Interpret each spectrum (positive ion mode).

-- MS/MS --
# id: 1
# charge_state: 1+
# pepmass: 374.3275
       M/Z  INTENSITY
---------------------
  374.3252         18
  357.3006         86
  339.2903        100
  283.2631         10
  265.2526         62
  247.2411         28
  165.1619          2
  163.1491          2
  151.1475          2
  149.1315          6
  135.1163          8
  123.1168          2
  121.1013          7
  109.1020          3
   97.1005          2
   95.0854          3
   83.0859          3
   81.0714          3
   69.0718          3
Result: Lipid MG 18:1 (C21H40O4, [M+NH4]+); chains and positions are not fixed. Estimated probability 0.91. tR 2.8 min.
Peak formulas, by exact mass: m/z 121.1013 C9H13+ | m/z 135.1163 C10H15+ | m/z 149.1315 C11H17+ | m/z 247.2411 C18H31+ | m/z 265.2526 C18H33O+ | m/z 283.2631 C18H35O2+ | m/z 339.2903 C21H39O3+ | m/z 357.3006 C21H41O4+ | m/z 374.3252 C21H44NO4+ precursor

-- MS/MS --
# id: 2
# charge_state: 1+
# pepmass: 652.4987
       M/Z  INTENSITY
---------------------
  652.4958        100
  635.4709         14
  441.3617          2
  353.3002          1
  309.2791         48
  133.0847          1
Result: C34H70NO10+; most likely C34H66O10 as [M+NH4]+. No structure assigned. Estimated probability 0.99. tR 3.0 min.
Peak formulas, by exact mass: m/z 309.2791 C20H37O2+ | m/z 635.4709 C34H67O10+ | m/z 652.4958 C34H70NO10+ precursor
Ranked candidates for C34H66O10 [M+NH4]+: CCCCCCCCC=CCCCCCCCC(=O)OCCOCCOCCOCCOCCOCCOCCOCCO, p=0.46 | something else, p=0.54

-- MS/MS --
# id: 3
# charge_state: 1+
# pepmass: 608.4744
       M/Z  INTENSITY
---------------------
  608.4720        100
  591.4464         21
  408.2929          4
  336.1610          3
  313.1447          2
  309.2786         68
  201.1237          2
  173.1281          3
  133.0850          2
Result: C32H66NO9+; most likely C32H62O9 as [M+NH4]+. No structure assigned. Likely class: Fatty Acyls. Estimated probability 0.98. tR 3.0 min.
Peak formulas, by exact mass: m/z 309.2786 C20H37O2+ | m/z 408.2929 C20H42NO7+ | m/z 591.4464 C32H63O9+ | m/z 608.4720 C32H66NO9+ precursor
Ranked candidates for C32H62O9 [M+NH4]+: CCCCCCCCC=CCCCCCCCC(=O)OCCOCCOCCOCCOCCOCCOCCO (in silico), p=0.16 | something else, p=0.84

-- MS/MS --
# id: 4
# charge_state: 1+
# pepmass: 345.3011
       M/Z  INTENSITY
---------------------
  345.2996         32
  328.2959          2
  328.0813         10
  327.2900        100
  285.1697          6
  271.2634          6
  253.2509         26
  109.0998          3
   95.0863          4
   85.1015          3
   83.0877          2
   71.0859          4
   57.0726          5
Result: Ion formula C20H41O4+; adduct and structure open. Likely class: Glycerolipids. Estimated probability 1.00. tR 3.1 min.
Peak formulas, by exact mass: m/z 95.0863 C7H11+ | m/z 253.2509 C17H33O+ | m/z 271.2634 C17H35O2+ | m/z 327.2900 C20H39O3+ | m/z 345.2996 C20H41O4+ precursor

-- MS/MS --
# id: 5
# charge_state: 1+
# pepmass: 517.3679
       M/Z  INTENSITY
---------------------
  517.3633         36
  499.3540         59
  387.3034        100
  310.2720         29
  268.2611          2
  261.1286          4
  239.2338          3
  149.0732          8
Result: C27H53N2O5S+; most likely C27H52N2O5S as [M+H]+. No structure assigned. Likely class: Fatty Acyls. Estimated probability 0.95. tR 3.2 min.
Peak formulas, by exact mass: m/z 149.0732 C5H13N2OS+ | m/z 310.2720 C19H36NO2+ | m/z 499.3540 C27H51N2O4S+ | m/z 517.3633 C27H53N2O5S+ precursor
Ranked candidates for C27H52N2O5S [M+H]+: CCCCCCCCCCCCCCCC(=O)SCCNC(=O)CCNC(=O)C(O)C(C)(C)CO (in silico), p=0.17 | something else, p=0.83

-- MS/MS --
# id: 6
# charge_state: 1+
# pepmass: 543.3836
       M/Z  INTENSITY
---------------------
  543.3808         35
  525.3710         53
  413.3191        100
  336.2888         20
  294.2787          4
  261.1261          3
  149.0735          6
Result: C29H55N2O5S+; most likely C29H54N2O5S as [M+H]+. No structure assigned. Likely class: Fatty Acyls. Estimated probability 0.95. tR 3.3 min.
Peak formulas, by exact mass: m/z 149.0735 C5H13N2OS+ | m/z 294.2787 C19H36NO+ | m/z 336.2888 C21H38NO2+ | m/z 525.3710 C29H53N2O4S+ | m/z 543.3808 C29H55N2O5S+ precursor
Ranked candidates for C29H54N2O5S [M+H]+: CCCCCCCCC=CCCCCCCCC(=O)SCCNC(=O)CCNC(=O)C(O)C(C)(C)CO (in silico), p=0.17 | something else, p=0.83

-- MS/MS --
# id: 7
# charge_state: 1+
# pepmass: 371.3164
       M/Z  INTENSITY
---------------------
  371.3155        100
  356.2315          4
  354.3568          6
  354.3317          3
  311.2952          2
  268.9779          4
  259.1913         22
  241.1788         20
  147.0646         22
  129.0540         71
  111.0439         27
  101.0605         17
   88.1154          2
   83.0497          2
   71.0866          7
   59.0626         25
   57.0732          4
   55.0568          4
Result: C22H43O4+; most likely C22H42O4 as [M+H]+. No structure assigned. Likely class: Fatty Acyls. Estimated probability 0.98. tR 3.6 min.
Peak formulas, by exact mass: m/z 71.0866 C5H11+ | m/z 101.0605 C5H9O2+ | m/z 111.0439 C6H7O2+ | m/z 129.0540 C6H9O3+ | m/z 147.0646 C6H11O4+ | m/z 241.1788 C14H25O3+ | m/z 259.1913 C14H27O4+ | m/z 371.3155 C22H43O4+ precursor
Ranked candidates for C22H42O4 [M+H]+: Di(2-ethylhexyl) adipate, CCCCC(CC)COC(=O)CCCCC(=O)OCC(CC)CCCC, p=0.30 | Dioctyl adipate, CCCCCCCCOC(=O)CCCCC(=O)OCCCCCCCC, p=0.12 | bis(6-methylheptyl) hexanedioate, CC(C)CCCCCOC(=O)CCCCC(=O)OCCCCCC(C)C, p=0.04 | something else, p=0.54

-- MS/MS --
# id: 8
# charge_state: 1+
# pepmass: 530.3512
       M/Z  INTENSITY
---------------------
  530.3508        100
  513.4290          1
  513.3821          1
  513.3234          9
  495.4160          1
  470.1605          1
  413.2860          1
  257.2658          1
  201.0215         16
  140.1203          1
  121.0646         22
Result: C28H52NO6S+; most likely C28H48O6S as [M+NH4]+. No structure assigned. Likely class: Organic sulfuric acids and derivatives. Estimated probability 0.95. tR 3.7 min.
Peak formulas, by exact mass: m/z 121.0646 C8H9O+ | m/z 201.0215 C8H9O4S+ | m/z 513.3234 C28H49O6S+ | m/z 530.3508 C28H52NO6S+ precursor
Ranked candidates for C28H48O6S [M+NH4]+: CCCCCCCCCCCCCCCCCCCC(=O)OCCc1ccc(OS(=O)(=O)O)cc1 (in silico), p=0.21 | something else, p=0.79

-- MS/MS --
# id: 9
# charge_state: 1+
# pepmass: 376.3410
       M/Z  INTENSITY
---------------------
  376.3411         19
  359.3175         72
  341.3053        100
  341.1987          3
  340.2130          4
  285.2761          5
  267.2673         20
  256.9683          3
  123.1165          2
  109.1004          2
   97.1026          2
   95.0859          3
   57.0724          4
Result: C21H46NO4+; most likely C21H42O4 as [M+NH4]+. No structure assigned. Likely class: Glycerolipids. Estimated probability 0.99. tR 3.7 min.
Peak formulas, by exact mass: m/z 267.2673 C18H35O+ | m/z 341.3053 C21H41O3+ | m/z 359.3175 C21H43O4+ | m/z 376.3411 C21H46NO4+ precursor

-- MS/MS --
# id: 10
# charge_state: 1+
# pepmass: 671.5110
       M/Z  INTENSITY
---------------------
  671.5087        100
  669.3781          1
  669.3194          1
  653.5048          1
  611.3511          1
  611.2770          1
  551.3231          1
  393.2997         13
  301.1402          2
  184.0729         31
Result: sphingomyelin; SM 32:3;O2; C37H71N2O6P; [M+H]+. Sum composition; the individual chains are not resolved. tR 4.1 min.
Peak formulas, by exact mass: m/z 184.0729 C5H15NO4P+ | m/z 671.5087 C37H72N2O6P+ precursor

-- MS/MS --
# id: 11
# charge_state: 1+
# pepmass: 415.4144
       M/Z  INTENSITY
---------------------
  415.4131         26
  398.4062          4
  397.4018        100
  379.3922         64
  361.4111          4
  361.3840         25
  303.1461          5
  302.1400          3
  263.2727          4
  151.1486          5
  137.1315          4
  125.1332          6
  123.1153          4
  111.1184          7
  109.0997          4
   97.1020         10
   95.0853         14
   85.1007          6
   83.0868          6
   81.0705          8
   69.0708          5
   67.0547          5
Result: Ion formula C26H55O3+; adduct and structure open. Likely class: Fatty Acyls. Estimated probability 0.97. tR 4.1 min.
Peak formulas, by exact mass: m/z 67.0547 C5H7+ | m/z 69.0708 C5H9+ | m/z 81.0705 C6H9+ | m/z 85.1007 C6H13+ | m/z 95.0853 C7H11+ | m/z 97.1020 C7H13+ | m/z 125.1332 C9H17+ | m/z 151.1486 C11H19+ | m/z 361.3840 C26H49+ | m/z 379.3922 C26H51O+ | m/z 397.4018 C26H53O2+ | m/z 415.4131 C26H55O3+ precursor

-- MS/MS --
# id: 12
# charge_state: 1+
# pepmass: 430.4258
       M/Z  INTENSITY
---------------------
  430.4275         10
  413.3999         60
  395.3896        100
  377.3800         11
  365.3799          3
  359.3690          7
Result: Ion formula C26H56NO3+; adduct and structure open. Likely class: Fatty Acyls. Estimated probability 1.00. tR 4.1 min.
Peak formulas, by exact mass: m/z 359.3690 C26H47+ | m/z 377.3800 C26H49O+ | m/z 395.3896 C26H51O2+ | m/z 413.3999 C26H53O3+ | m/z 430.4275 C26H56NO3+ precursor

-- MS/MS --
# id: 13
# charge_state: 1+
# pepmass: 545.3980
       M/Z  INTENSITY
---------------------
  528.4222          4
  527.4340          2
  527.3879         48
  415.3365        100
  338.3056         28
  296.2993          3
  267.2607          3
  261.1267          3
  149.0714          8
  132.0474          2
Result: C29H57N2O5S+; most likely C29H56N2O5S as [M+H]+. No structure assigned. Likely class: Fatty Acyls. Estimated probability 0.94. tR 4.1 min.
Peak formulas, by exact mass: m/z 149.0714 C8H9N2O+ | m/z 338.3056 C21H40NO2+ | m/z 527.3879 C29H55N2O4S+
Ranked candidates for C29H56N2O5S [M+H]+: CCCCCCCCCCCCCCCCCC(=O)SCCNC(=O)CCNC(=O)C(O)C(C)(C)CO (in silico), p=0.17 | something else, p=0.83

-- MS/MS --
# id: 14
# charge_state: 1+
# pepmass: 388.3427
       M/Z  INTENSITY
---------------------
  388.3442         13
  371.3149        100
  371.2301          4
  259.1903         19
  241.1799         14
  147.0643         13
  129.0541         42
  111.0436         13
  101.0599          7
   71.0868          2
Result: Ion formula C22H46NO4+; adduct and structure open. Likely class: Fatty Acyls. Estimated probability 1.00. tR 4.2 min.
Peak formulas, by exact mass: m/z 101.0599 C5H9O2+ | m/z 111.0436 C6H7O2+ | m/z 129.0541 C6H9O3+ | m/z 147.0643 C6H11O4+ | m/z 259.1903 C14H27O4+ | m/z 371.3149 C22H43O4+ | m/z 388.3442 C22H46NO4+ precursor

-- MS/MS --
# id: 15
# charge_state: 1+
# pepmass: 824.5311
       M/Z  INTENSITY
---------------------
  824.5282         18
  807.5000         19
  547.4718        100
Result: C41H79NO13P+; most likely C41H75O13P as [M+NH4]+. No structure assigned. Likely class: Glycerophospholipids. Estimated probability 1.00. tR 4.5 min.
Peak formulas, by exact mass: m/z 547.4718 C35H63O4+ | m/z 807.5000 C41H76O13P+ | m/z 824.5282 C41H79NO13P+ precursor

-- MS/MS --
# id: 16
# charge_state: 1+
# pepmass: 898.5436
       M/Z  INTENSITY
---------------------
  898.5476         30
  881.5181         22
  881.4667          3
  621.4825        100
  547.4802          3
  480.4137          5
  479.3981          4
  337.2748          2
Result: Lipid: PI 38:7 (C47H77O13P, [M+NH4]+). tR 4.5 min.
Peak formulas, by exact mass: m/z 881.5181 C47H78O13P+ | m/z 898.5476 C47H81NO13P+ precursor

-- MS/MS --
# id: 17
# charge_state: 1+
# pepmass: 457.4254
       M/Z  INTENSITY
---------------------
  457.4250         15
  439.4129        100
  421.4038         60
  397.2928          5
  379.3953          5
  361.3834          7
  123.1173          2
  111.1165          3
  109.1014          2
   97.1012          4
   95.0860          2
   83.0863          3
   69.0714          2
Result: C28H57O4+; most likely C28H56O4 as [M+H]+. No structure assigned. Likely class: Fatty Acyls. Estimated probability 0.99. tR 4.5 min.
Peak formulas, by exact mass: m/z 97.1012 C7H13+ | m/z 361.3834 C26H49+ | m/z 379.3953 C26H51O+ | m/z 421.4038 C28H53O2+ | m/z 439.4129 C28H55O3+ | m/z 457.4250 C28H57O4+ precursor

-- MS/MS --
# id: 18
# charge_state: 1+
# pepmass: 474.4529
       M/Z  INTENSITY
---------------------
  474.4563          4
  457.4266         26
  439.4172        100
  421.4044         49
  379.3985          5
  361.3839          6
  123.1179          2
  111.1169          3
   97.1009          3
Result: C28H60NO4+; most likely C28H56O4 as [M+NH4]+. No structure assigned. Likely class: Fatty Acyls. Estimated probability 0.99. tR 4.6 min.
Peak formulas, by exact mass: m/z 361.3839 C26H49+ | m/z 421.4044 C28H53O2+ | m/z 439.4172 C28H55O3+ | m/z 457.4266 C28H57O4+ | m/z 474.4563 C28H60NO4+ precursor

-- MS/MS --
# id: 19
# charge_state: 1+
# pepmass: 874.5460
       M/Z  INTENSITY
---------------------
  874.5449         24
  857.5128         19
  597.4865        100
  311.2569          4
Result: C45H81NO13P+; most likely C45H77O13P as [M+NH4]+. No structure assigned. Likely class: Glycerophospholipids. Estimated probability 0.97. tR 4.7 min.
Peak formulas, by exact mass: m/z 311.2569 C19H35O3+ | m/z 857.5128 C45H78O13P+ | m/z 874.5449 C45H81NO13P+ precursor

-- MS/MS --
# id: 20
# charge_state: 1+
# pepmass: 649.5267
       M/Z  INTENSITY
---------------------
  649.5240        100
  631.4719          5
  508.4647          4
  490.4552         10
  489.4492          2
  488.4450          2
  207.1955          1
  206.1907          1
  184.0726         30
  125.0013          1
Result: Lipid: SM 30:0;O2 (C35H73N2O6P, [M+H]+). Sum composition; the individual chains are not resolved. tR 4.8 min.
Peak formulas, by exact mass: m/z 184.0726 C5H15NO4P+ | m/z 206.1907 C14H24N+ | m/z 488.4450 C32H58NO2+ | m/z 649.5240 C35H74N2O6P+ precursor

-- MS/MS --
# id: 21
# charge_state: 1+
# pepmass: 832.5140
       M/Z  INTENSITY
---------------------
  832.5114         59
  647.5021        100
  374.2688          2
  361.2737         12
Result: [M+H]+ of PS 40:8, C46H74NO10P (rule-based lipid annotation). Only the total of carbons and double bonds is known. tR 4.8 min.
Peak formulas, by exact mass: m/z 361.2737 C23H37O3+ | m/z 832.5114 C46H75NO10P+ precursor

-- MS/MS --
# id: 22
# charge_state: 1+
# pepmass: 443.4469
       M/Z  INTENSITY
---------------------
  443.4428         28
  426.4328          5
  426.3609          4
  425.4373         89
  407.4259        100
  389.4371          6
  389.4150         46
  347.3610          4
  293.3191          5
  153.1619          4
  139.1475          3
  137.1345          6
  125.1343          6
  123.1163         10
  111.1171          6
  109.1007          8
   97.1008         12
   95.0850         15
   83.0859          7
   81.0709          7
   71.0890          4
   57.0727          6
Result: C28H59O3+; most likely C28H58O3 as [M+H]+. No structure assigned. Likely class: Fatty Acyls. Estimated probability 0.98. tR 4.8 min.
Peak formulas, by exact mass: m/z 81.0709 C6H9+ | m/z 83.0859 C6H11+ | m/z 95.0850 C7H11+ | m/z 97.1008 C7H13+ | m/z 109.1007 C8H13+ | m/z 111.1171 C8H15+ | m/z 123.1163 C9H15+ | m/z 389.4150 C28H53+ | m/z 407.4259 C28H55O+ | m/z 425.4373 C28H57O2+ | m/z 443.4428 C28H59O3+ precursor
Ranked candidates for C28H58O3 [M+H]+: octacosane-1,3,27-triol, CC(O)CCCCCCCCCCCCCCCCCCCCCCCC(O)CCO, p=0.08 | octacosane-1,10,28-triol, OCCCCCCCCCCCCCCCCCCC(O)CCCCCCCCCO, p=0.07 | something else, p=0.85

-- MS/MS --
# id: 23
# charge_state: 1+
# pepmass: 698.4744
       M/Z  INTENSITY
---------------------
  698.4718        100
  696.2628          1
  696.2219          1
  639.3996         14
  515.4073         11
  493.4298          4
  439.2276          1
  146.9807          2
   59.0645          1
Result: C36H70NNaO8P+; most likely C36H70NO8P as [M+Na]+. No structure assigned. Likely class: Glycerophospholipids. Estimated probability 0.95. tR 4.9 min.
Peak formulas, by exact mass: m/z 146.9807 C2H5NaO4P+ | m/z 493.4298 C34H55NO+• | m/z 639.3996 C33H61NaO8P+ | m/z 698.4718 C36H70NNaO8P+ precursor

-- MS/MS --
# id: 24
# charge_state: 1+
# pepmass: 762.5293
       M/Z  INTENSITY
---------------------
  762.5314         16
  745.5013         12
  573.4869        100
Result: C40H77NO10P+; most likely C40H73O10P as [M+NH4]+. No structure assigned. Likely class: Glycerophospholipids. Estimated probability 0.97. tR 4.9 min.
Peak formulas, by exact mass: m/z 573.4869 C37H65O4+ | m/z 745.5013 C40H74O10P+ | m/z 762.5314 C40H77NO10P+ precursor

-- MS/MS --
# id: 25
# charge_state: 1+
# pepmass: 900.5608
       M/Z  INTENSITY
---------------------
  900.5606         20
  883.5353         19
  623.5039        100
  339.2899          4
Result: C47H83NO13P+; most likely C47H79O13P as [M+NH4]+. No structure assigned. Likely class: Glycerophospholipids. Estimated probability 0.97. tR 4.9 min.
Peak formulas, by exact mass: m/z 339.2899 C21H39O3+ | m/z 883.5353 C47H80O13P+ | m/z 900.5606 C47H83NO13P+ precursor

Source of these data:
Organism or sample type: Aedes albopictus
Time: 11 days post-oviposition
Method: QTOF positive mode
Treatment: long day photoperiod (16h light:8h dark), non-diapause
Material: eggs
Study: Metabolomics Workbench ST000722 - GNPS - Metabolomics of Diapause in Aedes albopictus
Tags: Metabolomics Workbench, ST000722, MS analysis
